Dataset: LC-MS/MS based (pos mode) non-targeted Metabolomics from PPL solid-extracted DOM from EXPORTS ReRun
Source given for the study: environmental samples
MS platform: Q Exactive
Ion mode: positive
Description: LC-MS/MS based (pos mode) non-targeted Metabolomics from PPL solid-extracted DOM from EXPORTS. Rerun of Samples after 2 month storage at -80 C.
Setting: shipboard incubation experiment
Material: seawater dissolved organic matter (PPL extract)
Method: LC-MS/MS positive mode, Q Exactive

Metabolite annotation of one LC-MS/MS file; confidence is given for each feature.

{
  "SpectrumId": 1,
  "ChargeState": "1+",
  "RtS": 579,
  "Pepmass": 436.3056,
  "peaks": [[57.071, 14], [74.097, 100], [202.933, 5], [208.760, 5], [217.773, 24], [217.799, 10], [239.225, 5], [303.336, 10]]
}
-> Composition C25H42NO5+; not identified further. This ion alone may not settle the call. (p = 0.97).
Peak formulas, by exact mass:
57.071 C4H9+

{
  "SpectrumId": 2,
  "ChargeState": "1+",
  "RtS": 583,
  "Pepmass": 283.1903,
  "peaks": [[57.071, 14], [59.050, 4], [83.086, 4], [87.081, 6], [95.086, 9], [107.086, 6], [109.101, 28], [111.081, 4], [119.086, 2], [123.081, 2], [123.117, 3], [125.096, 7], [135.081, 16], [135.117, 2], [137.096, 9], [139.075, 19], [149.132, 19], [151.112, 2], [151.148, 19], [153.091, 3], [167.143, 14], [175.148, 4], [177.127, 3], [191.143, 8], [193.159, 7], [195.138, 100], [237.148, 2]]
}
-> Ion C16H27O4+, likely [M+H]+ of C16H26O4; structure open. (p = 0.95).
Peak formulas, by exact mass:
57.071 C4H9+
87.081 C5H11O+
95.086 C7H11+
107.086 C8H11+
109.101 C8H13+
111.081 C7H11O+
125.096 C8H13O+
135.081 C9H11O+
137.096 C9H13O+
139.075 C8H11O2+
149.132 C11H17+
151.148 C11H19+
167.143 C11H19O+
175.148 C13H19+
191.143 C13H19O+
193.159 C13H21O+
195.138 C12H19O2+

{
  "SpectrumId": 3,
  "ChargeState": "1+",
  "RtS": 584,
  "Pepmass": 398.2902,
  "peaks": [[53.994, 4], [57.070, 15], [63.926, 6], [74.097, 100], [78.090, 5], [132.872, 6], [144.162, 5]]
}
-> Composition C22H40NO5+; not identified further. (p = 0.95).
Peak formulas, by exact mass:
57.070 C4H9+
74.097 C4H12N+

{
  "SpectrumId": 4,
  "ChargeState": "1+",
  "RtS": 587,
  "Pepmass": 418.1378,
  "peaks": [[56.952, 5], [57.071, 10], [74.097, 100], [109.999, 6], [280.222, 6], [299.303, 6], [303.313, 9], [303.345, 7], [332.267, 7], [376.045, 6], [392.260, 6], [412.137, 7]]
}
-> No confident match or formula.

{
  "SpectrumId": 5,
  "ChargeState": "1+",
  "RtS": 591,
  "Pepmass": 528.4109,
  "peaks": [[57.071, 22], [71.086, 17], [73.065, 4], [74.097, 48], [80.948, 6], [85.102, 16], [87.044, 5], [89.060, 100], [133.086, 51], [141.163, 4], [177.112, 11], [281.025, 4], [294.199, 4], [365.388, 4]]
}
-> Composition C26H58NO9+; not identified further. Class: Organooxygen compounds. (p = 0.96).
Peak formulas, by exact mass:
57.071 C4H9+
71.086 C5H11+
73.065 C4H9O+
85.102 C6H13+
87.044 C4H7O2+
89.060 C4H9O2+
133.086 C6H13O3+
177.112 C8H17O4+
